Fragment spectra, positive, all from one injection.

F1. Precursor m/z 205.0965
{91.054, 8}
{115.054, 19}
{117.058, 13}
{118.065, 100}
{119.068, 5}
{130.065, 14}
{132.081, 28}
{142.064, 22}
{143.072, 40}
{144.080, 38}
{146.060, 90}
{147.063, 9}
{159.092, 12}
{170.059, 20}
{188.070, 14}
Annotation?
Neutral formula C11H12N2O2 ([M+H]+); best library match Tryptophan, SMILES NC(Cc1c[nH]c2ccccc12)C(=O)O. Retention time: 0.9 min.
Annotated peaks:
- 188.070 = C11H10NO2+
- 170.059 = C11H8NO+
- 159.092 = C10H11N2+ tryptophan immonium
- 146.060 = C9H8NO+
- 144.080 = C10H10N+
- 143.072 = C10H9N+•
- 142.064 = C10H8N+
- 132.081 = C9H10N+ (piece *Cc1c[nH]c2ccccc12)
- 130.065 = C9H8N+ indolylmethyl (quinolinium)
- 118.065 = C8H8N+ (piece *c1c[nH]c2ccccc12)
- 117.058 = C8H7N+•
- 115.054 = C9H7+
- 91.054 = C7H7+

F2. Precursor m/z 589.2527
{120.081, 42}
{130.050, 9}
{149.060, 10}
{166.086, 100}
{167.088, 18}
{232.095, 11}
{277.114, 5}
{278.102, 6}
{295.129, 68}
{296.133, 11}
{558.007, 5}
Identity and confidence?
The ion is C28H37N4O10+. Retention time: 1.5 min.
Annotated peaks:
- 295.129 = C14H19N2O5+
- 278.102 = C14H16NO5+
- 277.114 = C9H17N4O6+
- 166.086 = C9H12NO2+
- 149.060 = C9H9O2+
- 130.050 = C5H8NO3+
- 120.081 = C8H10N+

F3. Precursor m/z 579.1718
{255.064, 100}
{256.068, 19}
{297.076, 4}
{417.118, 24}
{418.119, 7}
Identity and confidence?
C27H31O14+; most likely C27H30O14 as [M+H]+. No structure assigned. Retention time: 2.9 min.
Annotated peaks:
- 417.118 = C21H21O9+
- 297.076 = C17H13O5+
- 255.064 = C15H11O4+

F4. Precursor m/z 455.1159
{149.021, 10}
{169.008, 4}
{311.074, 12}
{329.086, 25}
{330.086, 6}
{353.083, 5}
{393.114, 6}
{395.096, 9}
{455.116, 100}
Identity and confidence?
Level 3: C18H24O12 | [M+Na]+ | Licoagroside B or isomer | Cc1occc(=O)c1OC1OC(COC(=O)CC(C)(O)CC(=O)O)C(O)C(O)C1O. Retention time: 3.0 min.
Annotated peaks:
- 455.116 = precursor
- 393.114 = C17H22NaO9+
- 353.083 = C14H18NaO9+
- 329.086 = C14H17O9+
- 311.074 = C12H16NaO8+
- 149.021 = C6H6NaO3+

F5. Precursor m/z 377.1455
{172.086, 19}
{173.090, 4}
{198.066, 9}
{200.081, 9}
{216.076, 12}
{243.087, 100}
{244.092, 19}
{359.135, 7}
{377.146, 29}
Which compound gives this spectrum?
Riboflavin, C17H20N4O6, [M+H]+, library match (level 2). SMILES Cc1cc2nc3c(=O)[nH]c(=O)nc-3n(CC(O)C(O)C(O)CO)c2cc1C. Retention time: 3.3 min.
Annotated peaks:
- 377.146 = precursor
- 359.135 = C17H19N4O5+
- 243.087 = C12H11N4O2+ (piece *n1c2nc(=O)[nH]c(=O)c-2nc2cc(C)c(C)cc21)
- 200.081 = C11H10N3O+
- 198.066 = C11H8N3O+
- 172.086 = C10H10N3+

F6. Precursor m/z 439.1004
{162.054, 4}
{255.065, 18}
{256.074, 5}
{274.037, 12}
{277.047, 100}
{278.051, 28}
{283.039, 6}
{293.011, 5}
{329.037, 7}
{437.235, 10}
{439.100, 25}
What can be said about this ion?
C21H20NaO9+; most likely C21H20O9 as [M+Na]+. No structure assigned. Retention time: 3.5 min.
Chance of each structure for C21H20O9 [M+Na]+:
- Daidzin, O=c1c(-c2ccc(O)cc2)coc2cc(OC3OC(CO)C(O)C(O)C3O)ccc12: 30%
- none of these: 70%
Annotated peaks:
- 439.100 = precursor
- 277.047 = C15H10NaO4+
- 255.065 = C15H11O4+

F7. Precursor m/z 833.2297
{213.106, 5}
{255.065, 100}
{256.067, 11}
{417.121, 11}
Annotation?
The ion is C42H41O18+. Retention time: 3.5 min.
Chance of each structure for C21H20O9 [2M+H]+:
- Daidzin, O=c1c(-c2ccc(O)cc2)coc2cc(OC3OC(CO)C(O)C(O)C3O)ccc12: 30%
- O=c1cc(-c2ccccc2)oc2cc(OC3OC(CO)C(O)C(O)C3O)cc(O)c12: 11%
- Toringin, O=c1cc(-c2ccccc2)oc2cc(O)cc(OC3OC(CO)C(O)C(O)C3O)c12: 3%
- O=c1cc(-c2ccc(OC3OC(CO)C(O)C(O)C3O)c(O)c2)oc2ccccc12: 3%
- none of these: 53%
Annotated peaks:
- 255.065 = C15H11O4+

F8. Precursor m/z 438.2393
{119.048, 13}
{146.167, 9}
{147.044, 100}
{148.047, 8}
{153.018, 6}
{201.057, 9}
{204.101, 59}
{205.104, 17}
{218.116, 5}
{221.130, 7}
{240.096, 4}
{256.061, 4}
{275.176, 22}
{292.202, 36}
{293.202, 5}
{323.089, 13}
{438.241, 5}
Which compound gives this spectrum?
Tentative: Dicoumaroyl Spermidine (C25H31N3O4, [M+H]+), C(=CC(=O)NCCCNCCCCNC(=O)C=Cc1ccc(O)cc1)c1ccc(O)cc1, or a close isomer. Retention time: 3.7 min.
Annotated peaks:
- 438.241 = precursor
- 292.202 = C16H26N3O2+
- 204.101 = C12H14NO2+
- 147.044 = C9H7O2+
- 119.048 = C8H7O+

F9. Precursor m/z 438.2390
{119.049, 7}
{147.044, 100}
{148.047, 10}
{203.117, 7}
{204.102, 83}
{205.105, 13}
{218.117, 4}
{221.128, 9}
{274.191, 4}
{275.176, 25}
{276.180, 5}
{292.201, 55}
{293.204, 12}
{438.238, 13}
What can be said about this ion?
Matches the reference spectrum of Dicoumaroyl Spermidine. Formula C25H31N3O4, ion [M+H]+, structure O=C(C=Cc1ccc(O)cc1)NCCCCNCCCNC(=O)C=Cc1ccc(O)cc1. Retention time: 3.8 min.
Annotated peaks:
- 438.238 = precursor
- 292.201 = C16H26N3O2+
- 275.176 = C16H23N2O2+
- 274.191 = C16H24N3O+
- 221.128 = C12H17N2O2+ (piece *NCCCNC(=O)C=Cc1ccc(O)cc1)
- 204.102 = C12H14NO2+ (piece *CCCNC(=O)C=Cc1ccc(O)cc1)
- 203.117 = C12H15N2O+
- 147.044 = C9H7O2+ coumaroyl acylium
- 119.049 = C8H7O+ (piece *C=Cc1ccc(O)cc1)

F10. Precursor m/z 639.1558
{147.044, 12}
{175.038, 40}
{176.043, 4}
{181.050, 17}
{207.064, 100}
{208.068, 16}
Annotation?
The ion is C28H31O17+. Retention time: 4.1 min.
Annotated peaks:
- 207.064 = C11H11O4+
- 181.050 = C9H9O4+
- 175.038 = C10H7O3+
- 147.044 = C9H7O2+

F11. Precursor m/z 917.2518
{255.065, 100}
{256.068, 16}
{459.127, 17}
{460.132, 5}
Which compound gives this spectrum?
The ion is C46H45O20+. Retention time: 4.2 min.
Annotated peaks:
- 459.127 = C23H23O10+
- 255.065 = C15H11O4+

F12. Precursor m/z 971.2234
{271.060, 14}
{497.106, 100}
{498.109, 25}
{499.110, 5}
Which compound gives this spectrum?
The ion is C46H44NaO22+. Retention time: 4.5 min.
Annotated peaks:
- 271.060 = C15H11O5+

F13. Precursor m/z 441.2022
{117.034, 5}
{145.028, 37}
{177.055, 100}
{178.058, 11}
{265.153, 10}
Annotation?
Level 3: C24H28N2O6 | [M+H]+ | Diferuloyl putrescine or isomer | COc1cc(C=CC(=O)NCCCCNC(=O)C=Cc2ccc(O)c(OC)c2)ccc1O. Retention time: 4.6 min.
Annotated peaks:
- 265.153 = C14H21N2O3+
- 177.055 = C10H9O3+
- 145.028 = C9H5O2+
- 117.034 = C8H5O+

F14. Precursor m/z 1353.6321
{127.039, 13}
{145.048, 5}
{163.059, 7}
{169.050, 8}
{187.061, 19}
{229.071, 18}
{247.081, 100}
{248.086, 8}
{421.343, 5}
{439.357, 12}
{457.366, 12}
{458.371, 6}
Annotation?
The ion is C63H101O31+. Retention time: 4.7 min.
Annotated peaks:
- 457.366 = C30H49O3+
- 439.357 = C30H47O2+
- 247.081 = C10H15O7+
- 229.071 = C10H13O6+
- 187.061 = C8H11O5+
- 169.050 = C8H9O4+
- 163.059 = C6H11O5+
- 127.039 = C6H7O3+

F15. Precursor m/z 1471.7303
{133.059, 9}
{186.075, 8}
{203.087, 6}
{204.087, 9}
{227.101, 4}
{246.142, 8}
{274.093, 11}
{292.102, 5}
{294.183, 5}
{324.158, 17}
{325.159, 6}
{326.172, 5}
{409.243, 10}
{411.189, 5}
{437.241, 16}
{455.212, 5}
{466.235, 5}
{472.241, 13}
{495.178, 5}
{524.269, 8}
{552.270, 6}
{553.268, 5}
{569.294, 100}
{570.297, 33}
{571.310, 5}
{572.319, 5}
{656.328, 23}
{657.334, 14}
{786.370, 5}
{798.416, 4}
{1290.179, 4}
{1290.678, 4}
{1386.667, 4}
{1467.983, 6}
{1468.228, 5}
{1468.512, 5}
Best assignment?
Unknown. Retention time: 4.8 min.

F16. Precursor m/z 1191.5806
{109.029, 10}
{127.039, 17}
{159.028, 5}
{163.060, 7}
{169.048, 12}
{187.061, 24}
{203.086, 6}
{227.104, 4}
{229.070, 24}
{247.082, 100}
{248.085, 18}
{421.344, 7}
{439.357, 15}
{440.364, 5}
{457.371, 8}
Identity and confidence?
The ion is C57H91O26+. Retention time: 4.9 min.
Annotated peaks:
- 439.357 = C30H47O2+
- 247.082 = C10H15O7+
- 229.070 = C10H13O6+
- 169.048 = C8H9O4+
- 163.060 = C6H11O5+
- 159.028 = C6H7O5+
- 127.039 = C6H7O3+
- 109.029 = C6H5O2+

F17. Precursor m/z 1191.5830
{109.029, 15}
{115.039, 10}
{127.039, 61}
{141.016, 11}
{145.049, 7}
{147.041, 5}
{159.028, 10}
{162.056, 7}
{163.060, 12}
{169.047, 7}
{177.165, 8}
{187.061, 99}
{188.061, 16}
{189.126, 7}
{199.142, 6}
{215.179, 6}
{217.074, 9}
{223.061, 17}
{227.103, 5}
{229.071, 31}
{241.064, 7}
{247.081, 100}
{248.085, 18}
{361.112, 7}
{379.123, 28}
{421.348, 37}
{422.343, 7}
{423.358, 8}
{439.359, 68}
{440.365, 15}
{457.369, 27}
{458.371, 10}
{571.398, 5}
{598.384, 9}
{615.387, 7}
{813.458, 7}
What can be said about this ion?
C57H91O26+; most likely C57H90O26 as [M+H]+. No structure assigned. Retention time: 4.9 min.
Annotated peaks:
- 813.458 = C42H69O15+
- 457.369 = C30H49O3+
- 379.123 = C15H23O11+
- 361.112 = C15H21O10+
- 247.081 = C10H15O7+
- 229.071 = C10H13O6+
- 215.179 = C16H23+
- 189.126 = C13H17O+
- 188.061 = C15H8+•
- 163.060 = C6H11O5+
- 159.028 = C6H7O5+
- 145.049 = C6H9O4+
- 127.039 = C6H7O3+
- 115.039 = C5H7O3+
- 109.029 = C6H5O2+

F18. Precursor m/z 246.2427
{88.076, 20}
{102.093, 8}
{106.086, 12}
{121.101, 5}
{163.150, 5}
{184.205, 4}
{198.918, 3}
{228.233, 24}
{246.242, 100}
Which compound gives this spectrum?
The ion is C14H32NO2+. Retention time: 5.1 min.
Annotated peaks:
- 246.242 = precursor
- 228.233 = C14H30NO+
- 184.205 = C12H26N+
- 121.101 = C9H13+

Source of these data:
Source given for the study: food metagenome
MS platform: maXis
Material: corn-soy-whey blend
Extract: methanol
Method: C18 RP-UHPLC maXis positive
Dataset: Peanut powders and RUSF
